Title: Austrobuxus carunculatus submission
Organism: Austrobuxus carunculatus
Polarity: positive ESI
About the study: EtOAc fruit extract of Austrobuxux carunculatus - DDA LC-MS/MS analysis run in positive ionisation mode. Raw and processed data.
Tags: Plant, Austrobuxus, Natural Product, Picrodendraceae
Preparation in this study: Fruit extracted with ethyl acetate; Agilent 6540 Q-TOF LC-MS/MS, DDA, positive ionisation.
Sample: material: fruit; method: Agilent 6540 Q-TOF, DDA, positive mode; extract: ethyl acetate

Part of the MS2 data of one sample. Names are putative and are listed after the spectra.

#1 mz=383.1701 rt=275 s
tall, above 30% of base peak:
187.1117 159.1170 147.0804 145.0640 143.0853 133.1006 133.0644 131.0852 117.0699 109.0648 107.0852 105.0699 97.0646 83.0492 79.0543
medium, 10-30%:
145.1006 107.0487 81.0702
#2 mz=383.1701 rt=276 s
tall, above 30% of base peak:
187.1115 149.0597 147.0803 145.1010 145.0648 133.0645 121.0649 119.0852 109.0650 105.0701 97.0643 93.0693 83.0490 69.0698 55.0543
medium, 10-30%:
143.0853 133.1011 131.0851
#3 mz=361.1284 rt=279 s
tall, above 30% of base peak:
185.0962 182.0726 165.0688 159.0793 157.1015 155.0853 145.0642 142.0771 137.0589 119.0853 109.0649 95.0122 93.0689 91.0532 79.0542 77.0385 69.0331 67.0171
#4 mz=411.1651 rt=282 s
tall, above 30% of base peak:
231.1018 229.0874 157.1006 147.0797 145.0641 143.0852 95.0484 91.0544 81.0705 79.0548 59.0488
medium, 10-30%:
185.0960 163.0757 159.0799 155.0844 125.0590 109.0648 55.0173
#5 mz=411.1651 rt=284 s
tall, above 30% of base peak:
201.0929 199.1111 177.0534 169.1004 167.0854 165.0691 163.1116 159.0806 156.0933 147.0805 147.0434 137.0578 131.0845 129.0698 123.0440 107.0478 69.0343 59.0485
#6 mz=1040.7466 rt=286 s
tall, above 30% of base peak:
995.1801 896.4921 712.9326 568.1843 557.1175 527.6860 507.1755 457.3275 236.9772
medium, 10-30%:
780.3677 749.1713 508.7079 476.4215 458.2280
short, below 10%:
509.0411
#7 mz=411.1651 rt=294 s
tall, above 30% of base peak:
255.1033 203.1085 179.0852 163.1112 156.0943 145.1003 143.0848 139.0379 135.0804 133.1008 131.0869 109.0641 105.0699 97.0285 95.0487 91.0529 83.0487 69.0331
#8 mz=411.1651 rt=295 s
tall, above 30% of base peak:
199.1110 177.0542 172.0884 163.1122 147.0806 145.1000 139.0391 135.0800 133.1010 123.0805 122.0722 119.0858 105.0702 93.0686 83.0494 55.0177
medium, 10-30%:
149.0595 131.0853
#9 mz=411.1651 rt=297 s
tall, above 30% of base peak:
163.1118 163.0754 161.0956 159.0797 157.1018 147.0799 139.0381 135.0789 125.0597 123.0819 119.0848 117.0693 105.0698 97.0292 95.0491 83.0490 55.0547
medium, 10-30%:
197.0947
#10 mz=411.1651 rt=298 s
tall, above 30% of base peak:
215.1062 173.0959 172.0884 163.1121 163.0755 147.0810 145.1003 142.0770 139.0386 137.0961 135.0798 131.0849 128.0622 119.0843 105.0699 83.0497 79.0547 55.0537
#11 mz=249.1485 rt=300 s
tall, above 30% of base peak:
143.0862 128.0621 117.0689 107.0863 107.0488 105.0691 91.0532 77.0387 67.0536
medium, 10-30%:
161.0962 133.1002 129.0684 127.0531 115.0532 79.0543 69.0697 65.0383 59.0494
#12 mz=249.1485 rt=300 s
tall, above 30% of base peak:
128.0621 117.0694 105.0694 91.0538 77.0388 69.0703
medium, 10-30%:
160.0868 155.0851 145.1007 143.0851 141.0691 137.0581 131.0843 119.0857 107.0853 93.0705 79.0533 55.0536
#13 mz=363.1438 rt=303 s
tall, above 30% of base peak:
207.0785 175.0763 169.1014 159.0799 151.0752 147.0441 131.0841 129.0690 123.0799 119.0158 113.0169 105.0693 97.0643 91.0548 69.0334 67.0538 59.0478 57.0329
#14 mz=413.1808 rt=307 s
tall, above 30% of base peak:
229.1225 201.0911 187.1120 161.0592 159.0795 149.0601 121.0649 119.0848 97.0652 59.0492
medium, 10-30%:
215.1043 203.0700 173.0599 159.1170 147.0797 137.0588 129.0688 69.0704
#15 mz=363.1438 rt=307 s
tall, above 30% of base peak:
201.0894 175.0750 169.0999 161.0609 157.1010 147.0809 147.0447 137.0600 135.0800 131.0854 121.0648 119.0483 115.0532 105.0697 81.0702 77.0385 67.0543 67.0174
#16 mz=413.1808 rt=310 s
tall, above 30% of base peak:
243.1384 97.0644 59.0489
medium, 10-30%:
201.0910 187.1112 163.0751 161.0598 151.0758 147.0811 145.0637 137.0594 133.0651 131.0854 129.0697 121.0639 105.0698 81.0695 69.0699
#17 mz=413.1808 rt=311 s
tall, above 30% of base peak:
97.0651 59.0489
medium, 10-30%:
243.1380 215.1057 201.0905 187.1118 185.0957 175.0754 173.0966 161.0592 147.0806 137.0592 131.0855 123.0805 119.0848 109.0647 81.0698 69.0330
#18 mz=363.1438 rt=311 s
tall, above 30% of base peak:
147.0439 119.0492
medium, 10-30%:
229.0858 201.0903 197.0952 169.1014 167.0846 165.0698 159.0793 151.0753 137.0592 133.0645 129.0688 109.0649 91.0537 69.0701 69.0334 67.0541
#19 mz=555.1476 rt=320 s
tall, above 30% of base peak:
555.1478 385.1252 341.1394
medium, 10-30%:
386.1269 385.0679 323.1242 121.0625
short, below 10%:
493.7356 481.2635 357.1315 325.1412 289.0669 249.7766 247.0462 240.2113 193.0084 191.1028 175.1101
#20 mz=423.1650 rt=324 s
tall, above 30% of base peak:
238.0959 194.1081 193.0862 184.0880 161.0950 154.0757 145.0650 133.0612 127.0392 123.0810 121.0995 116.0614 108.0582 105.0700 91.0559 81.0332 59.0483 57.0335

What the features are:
1 (383.1701): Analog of Pretoxin (C=C(C)C1C2OC(=O)C1C1(O)C3OC3C3(CC(C(C)O)C(=O)O3)C1(C)C2O); mass difference +2.0157, +H2. Formula C19H26O8, [M+H]+. The scaffold is a hypothesis.
Fragment ions: m/z 79.0543 C6H7+; m/z 81.0702 C6H9+; m/z 83.0492 C5H7O+; m/z 97.0646 C6H9O+; m/z 105.0699 C8H9+; m/z 107.0487 C7H7O+; m/z 107.0852 C8H11+; m/z 109.0648 C7H9O+; m/z 117.0699 C9H9+; m/z 131.0852 C10H11+; m/z 133.0644 C9H9O+; m/z 133.1006 C10H13+; m/z 143.0853 C11H11+; m/z 145.0640 C10H9O+; m/z 145.1006 C11H13+; m/z 147.0804 C10H11O+; m/z 159.1170 C12H15+; m/z 187.1117 C13H15O+
2 (383.1701): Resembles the [M+H]+ spectrum of Pretoxin (C=C(C)C1C2OC(=O)C1C1(O)C3OC3C3(CC(C(C)O)C(=O)O3)C1(C)C2O, m/z 381.1544); the precursor differs by +H2. Likely C19H26O8, observed as [M+H]+. The link is tentative.
Fragment ions: m/z 55.0543 C4H7+; m/z 69.0698 C5H9+; m/z 83.0490 C5H7O+; m/z 93.0693 C7H9+; m/z 97.0643 C6H9O+; m/z 105.0701 C8H9+; m/z 109.0650 C7H9O+; m/z 119.0852 C9H11+; m/z 121.0649 C8H9O+; m/z 131.0851 C10H11+; m/z 133.0645 C9H9O+; m/z 133.1011 C10H13+; m/z 143.0853 C11H11+; m/z 145.0648 C10H9O+; m/z 145.1010 C11H13+; m/z 147.0803 C10H11O+; m/z 149.0597 C9H9O2+; m/z 187.1115 C13H15O+
3 (361.1284): Likely formula C19H20O7 ([M+H]+, ion C19H21O7+).
Fragment ions: m/z 67.0171 C4H3O+; m/z 69.0331 C4H5O+; m/z 77.0385 C6H5+; m/z 79.0542 C6H7+; m/z 91.0532 C7H7+; m/z 93.0689 C7H9+; m/z 95.0122 C5H3O2+; m/z 109.0649 C7H9O+; m/z 119.0853 C9H11+; m/z 137.0589 C8H9O2+; m/z 142.0771 C11H10+•; m/z 145.0642 C10H9O+; m/z 155.0853 C12H11+; m/z 157.1015 C12H13+; m/z 159.0793 C11H11O+; m/z 165.0688 C13H9+; m/z 182.0726 C13H10O+•; m/z 185.0962 C13H13O+
4 (411.1651): Likely formula C20H26O9 ([M+H]+, ion C20H27O9+).
Fragment ions: m/z 55.0173 C3H3O+; m/z 59.0488 C3H7O+; m/z 79.0548 C6H7+; m/z 81.0705 C6H9+; m/z 91.0544 C7H7+; m/z 95.0484 C6H7O+; m/z 109.0648 C7H9O+; m/z 125.0590 C7H9O2+; m/z 143.0852 C11H11+; m/z 145.0641 C10H9O+; m/z 147.0797 C10H11O+; m/z 155.0844 C12H11+; m/z 157.1006 C12H13+; m/z 159.0799 C11H11O+; m/z 163.0757 C10H11O2+; m/z 185.0960 C13H13O+; m/z 231.1018 C14H15O3+
5 (411.1651): Likely formula C20H26O9 ([M+H]+, ion C20H27O9+).
Fragment ions: m/z 59.0485 C3H7O+; m/z 69.0343 C4H5O+; m/z 123.0440 C7H7O2+; m/z 129.0698 C10H9+; m/z 131.0845 C10H11+; m/z 147.0434 C9H7O2+; m/z 147.0805 C10H11O+; m/z 156.0933 C12H12+•; m/z 159.0806 C11H11O+; m/z 163.1116 C11H15O+; m/z 165.0691 C13H9+; m/z 167.0854 C13H11+; m/z 169.1004 C13H13+; m/z 177.0534 C10H9O3+; m/z 199.1111 C14H15O+
Possible structures for C20H26O9 [M+H]+ (probability): 6% Bruceine D, CC1=CC(=O)C(O)C2(C)C1CC1OC(=O)C(O)C3(O)C4(C)OCC13C2C(O)C4O; 5% COC1C2OC(=O)C(C3(O)C4OC4C4(CC(C(C)O)C(=O)O4)C13C)C21OC1(C)C; 89% something else
6 (1040.7466): Not annotated.
7 (411.1651): The ion is C20H27O9+.
Fragment ions: m/z 69.0331 C4H5O+; m/z 83.0487 C5H7O+; m/z 95.0487 C6H7O+; m/z 97.0285 C5H5O2+; m/z 105.0699 C8H9+; m/z 109.0641 C7H9O+; m/z 133.1008 C10H13+; m/z 135.0804 C9H11O+; m/z 139.0379 C7H7O3+; m/z 143.0848 C11H11+; m/z 145.1003 C11H13+; m/z 163.1112 C11H15O+; m/z 179.0852 C14H11+
8 (411.1651): Likely formula C20H26O9 ([M+H]+, ion C20H27O9+).
Fragment ions: m/z 55.0177 C3H3O+; m/z 83.0494 C5H7O+; m/z 105.0702 C8H9+; m/z 119.0858 C9H11+; m/z 122.0722 C8H10O+•; m/z 123.0805 C8H11O+; m/z 131.0853 C10H11+; m/z 133.1010 C10H13+; m/z 135.0800 C9H11O+; m/z 139.0391 C7H7O3+; m/z 145.1000 C11H13+; m/z 147.0806 C10H11O+; m/z 149.0595 C9H9O2+; m/z 163.1122 C11H15O+; m/z 172.0884 C12H12O+•; m/z 177.0542 C10H9O3+; m/z 199.1110 C14H15O+
9 (411.1651): Likely formula C20H26O9 ([M+H]+, ion C20H27O9+).
Fragment ions: m/z 55.0547 C4H7+; m/z 83.0490 C5H7O+; m/z 95.0491 C6H7O+; m/z 97.0292 C5H5O2+; m/z 105.0698 C8H9+; m/z 117.0693 C9H9+; m/z 119.0848 C9H11+; m/z 125.0597 C7H9O2+; m/z 139.0381 C7H7O3+; m/z 147.0799 C10H11O+; m/z 157.1018 C12H13+; m/z 159.0797 C11H11O+; m/z 161.0956 C11H13O+; m/z 163.0754 C10H11O2+; m/z 163.1118 C11H15O+
10 (411.1651): Likely formula C20H26O9 ([M+H]+, ion C20H27O9+).
Fragment ions: m/z 55.0537 C4H7+; m/z 79.0547 C6H7+; m/z 83.0497 C5H7O+; m/z 105.0699 C8H9+; m/z 128.0622 C10H8+•; m/z 131.0849 C10H11+; m/z 135.0798 C9H11O+; m/z 137.0961 C9H13O+; m/z 139.0386 C7H7O3+; m/z 142.0770 C11H10+•; m/z 145.1003 C11H13+; m/z 147.0810 C10H11O+; m/z 163.0755 C10H11O2+; m/z 163.1121 C11H15O+; m/z 172.0884 C12H12O+•; m/z 173.0959 C12H13O+; m/z 215.1062 C14H15O2+
Possible structures for C20H26O9 [M+H]+ (probability): 6% Bruceine D, CC1=CC(=O)C(O)C2(C)C1CC1OC(=O)C(O)C3(O)C4(C)OCC13C2C(O)C4O; 4% COC1C2OC(=O)C(C3(O)C4OC4C4(CC(C(C)O)C(=O)O4)C13C)C21OC1(C)C; 90% something else
11 (249.1485): Likely formula C15H20O3 ([M+H]+, ion C15H21O3+).
Fragment ions: m/z 59.0494 C3H7O+; m/z 65.0383 C5H5+; m/z 67.0536 C5H7+; m/z 69.0697 C5H9+; m/z 77.0387 C6H5+; m/z 79.0543 C6H7+; m/z 91.0532 C7H7+; m/z 105.0691 C8H9+; m/z 107.0488 C7H7O+; m/z 107.0863 C8H11+; m/z 115.0532 C9H7+; m/z 117.0689 C9H9+; m/z 127.0531 C10H7+; m/z 128.0621 C10H8+•; m/z 133.1002 C10H13+; m/z 143.0862 C11H11+; m/z 161.0962 C11H13O+ (loss of C4H8O2)
12 (249.1485): Likely formula C15H20O3 ([M+H]+, ion C15H21O3+).
Fragment ions: m/z 55.0536 C4H7+; m/z 69.0703 C5H9+; m/z 77.0388 C6H5+; m/z 79.0533 C6H7+; m/z 91.0538 C7H7+; m/z 93.0705 C7H9+; m/z 105.0694 C8H9+; m/z 107.0853 C8H11+; m/z 117.0694 C9H9+; m/z 119.0857 C9H11+; m/z 128.0621 C10H8+•; m/z 143.0851 C11H11+; m/z 145.1007 C11H13+; m/z 155.0851 C12H11+ (loss of C3H10O3)
13 (363.1438): Likely formula C19H22O7 ([M+H]+, ion C19H23O7+).
Fragment ions: m/z 57.0329 C3H5O+; m/z 67.0538 C5H7+; m/z 69.0334 C4H5O+; m/z 91.0548 C7H7+; m/z 97.0643 C6H9O+; m/z 105.0693 C8H9+; m/z 123.0799 C8H11O+; m/z 129.0690 C10H9+; m/z 147.0441 C9H7O2+; m/z 151.0752 C9H11O2+; m/z 159.0799 C11H11O+; m/z 169.1014 C13H13+
Possible structures for C19H22O7 [M+H]+ (probability): 45% Cochliomycin D, COc1cc(O)c2c(c1)C=CCC(O)C(O)C(=O)C=CCC(C)OC2=O; 5% CC1CC(=O)OC1C(C)(O)C=CC1=CC2=CC(=O)C(C)(O)C(O)C2=CO1; 50% something else
14 (413.1808): Likely formula C20H28O9 ([M+H]+, ion C20H29O9+).
Fragment ions: m/z 59.0492 C3H7O+; m/z 69.0704 C5H9+; m/z 97.0652 C6H9O+; m/z 119.0848 C9H11+; m/z 121.0649 C8H9O+; m/z 129.0688 C10H9+; m/z 137.0588 C8H9O2+; m/z 147.0797 C10H11O+; m/z 149.0601 C9H9O2+; m/z 159.0795 C11H11O+; m/z 159.1170 C12H15+; m/z 161.0592 C10H9O2+; m/z 173.0599 C11H9O2+; m/z 187.1120 C13H15O+; m/z 201.0911 C13H13O2+; m/z 203.0700 C12H11O3+; m/z 229.1225 C15H17O2+
Possible structures for C20H28O9 [M+H]+ (probability): 20% Austrobuxusin K, COC(C)C1(O)CC2(OC1=O)C1OC1C1(O)C3C(=O)OC(C3C(C)C)C(O)C21C; 6% CC1COC2CC34C5OC(=O)C3(OC3OC(O)C(O)C34C(C(C)(C)C)C5O)C12O; 6% COC1C2OC(=O)C(C3C4OC4C4(CC(O)(C(C)O)C(=O)O4)C13C)C2(O)C(C)C; 6% COC1C(O)C2C(=C3C(O)C(O)C4(CC(C(C)O)C(=O)O4)C31C)C(=O)OC2(C)C; 3% COC1C2OC(=O)C(C2(O)C(C)C)C2(O)C3OC3C3(CC(C(C)O)C(=O)O3)C12C (in silico); 59% something else
15 (363.1438): Likely formula C19H22O7 ([M+H]+, ion C19H23O7+).
Fragment ions: m/z 67.0174 C4H3O+; m/z 67.0543 C5H7+; m/z 77.0385 C6H5+; m/z 81.0702 C6H9+; m/z 105.0697 C8H9+; m/z 115.0532 C9H7+; m/z 119.0483 C8H7O+; m/z 121.0648 C8H9O+; m/z 131.0854 C10H11+; m/z 135.0800 C9H11O+; m/z 137.0600 C8H9O2+; m/z 147.0447 C9H7O2+; m/z 147.0809 C10H11O+; m/z 157.1010 C12H13+; m/z 175.0750 C11H11O2+
Possible structures for C19H22O7 [M+H]+ (probability): 7% CC(CO)C1OC(=O)C=C2C3(C)CC4OC4C4(C)C(=O)OC(C34)C3OC213; 5% CC1CC(C)C(=O)C2OC2C2C(O)C3OC4=C(C(=O)OC42CC3C)C1=O; 88% something else
16 (413.1808): Likely formula C20H28O9 ([M+H]+, ion C20H29O9+). Likely class: Lactones.
Fragment ions: m/z 59.0489 C3H7O+; m/z 69.0699 C5H9+; m/z 81.0695 C6H9+; m/z 97.0644 C6H9O+; m/z 105.0698 C8H9+; m/z 121.0639 C8H9O+; m/z 129.0697 C10H9+; m/z 131.0854 C10H11+; m/z 133.0651 C9H9O+; m/z 137.0594 C8H9O2+; m/z 145.0637 C10H9O+; m/z 147.0811 C10H11O+; m/z 151.0758 C9H11O2+; m/z 161.0598 C10H9O2+; m/z 163.0751 C10H11O2+; m/z 187.1112 C13H15O+; m/z 201.0910 C13H13O2+; m/z 243.1384 C16H19O2+
Possible structures for C20H28O9 [M+H]+ (probability): 15% Austrobuxusin K, COC(C)C1(O)CC2(OC1=O)C1OC1C1(O)C3C(=O)OC(C3C(C)C)C(O)C21C; 85% something else
17 (413.1808): Likely formula C20H28O9 ([M+H]+, ion C20H29O9+).
Fragment ions: m/z 59.0489 C3H7O+; m/z 69.0330 C4H5O+; m/z 81.0698 C6H9+; m/z 97.0651 C6H9O+; m/z 109.0647 C7H9O+; m/z 119.0848 C9H11+; m/z 123.0805 C8H11O+; m/z 131.0855 C10H11+; m/z 137.0592 C8H9O2+; m/z 147.0806 C10H11O+; m/z 161.0592 C10H9O2+; m/z 173.0966 C12H13O+; m/z 175.0754 C11H11O2+; m/z 185.0957 C13H13O+; m/z 187.1118 C13H15O+; m/z 201.0905 C13H13O2+; m/z 215.1057 C14H15O2+; m/z 243.1380 C16H19O2+
Possible structures for C20H28O9 [M+H]+ (probability): 15% Austrobuxusin K, COC(C)C1(O)CC2(OC1=O)C1OC1C1(O)C3C(=O)OC(C3C(C)C)C(O)C21C; 85% something else
18 (363.1438): Likely formula C19H22O7 ([M+H]+, ion C19H23O7+).
Fragment ions: m/z 67.0541 C5H7+; m/z 69.0334 C4H5O+; m/z 69.0701 C5H9+; m/z 91.0537 C7H7+; m/z 109.0649 C7H9O+; m/z 119.0492 C8H7O+; m/z 129.0688 C10H9+; m/z 133.0645 C9H9O+; m/z 137.0592 C8H9O2+; m/z 147.0439 C9H7O2+; m/z 151.0753 C9H11O2+; m/z 159.0793 C11H11O+; m/z 165.0698 C13H9+; m/z 167.0846 C13H11+; m/z 169.1014 C13H13+; m/z 197.0952 C14H13O+; m/z 201.0903 C13H13O2+; m/z 229.0858 C14H13O3+
Possible structures for C19H22O7 [M+H]+ (probability): 12% COC1CC2C(OC(=O)C=Cc3ccc(O)cc3)CC3(O)COC(O1)C23; 88% something else
19 (555.1476): The ion is C26H28NaO12+.
Fragment ions: m/z 121.0625 C6H10NaO+; m/z 289.0669 C13H14NaO6+; m/z 323.1242 C18H20NaO4+; m/z 325.1412 C18H22NaO4+; m/z 385.1252 C19H22NaO7+; m/z 555.1478 precursor
20 (423.1650): The ion is C21H27O9+.
Fragment ions: m/z 57.0335 C3H5O+; m/z 59.0483 C3H7O+; m/z 81.0332 C5H5O+; m/z 105.0700 C8H9+; m/z 116.0614 C9H8+•; m/z 123.0810 C8H11O+; m/z 127.0392 C6H7O3+; m/z 145.0650 C10H9O+; m/z 161.0950 C11H13O+; m/z 184.0880 C13H12O+•; m/z 193.0862 C11H13O3+; m/z 194.1081 C15H14+•
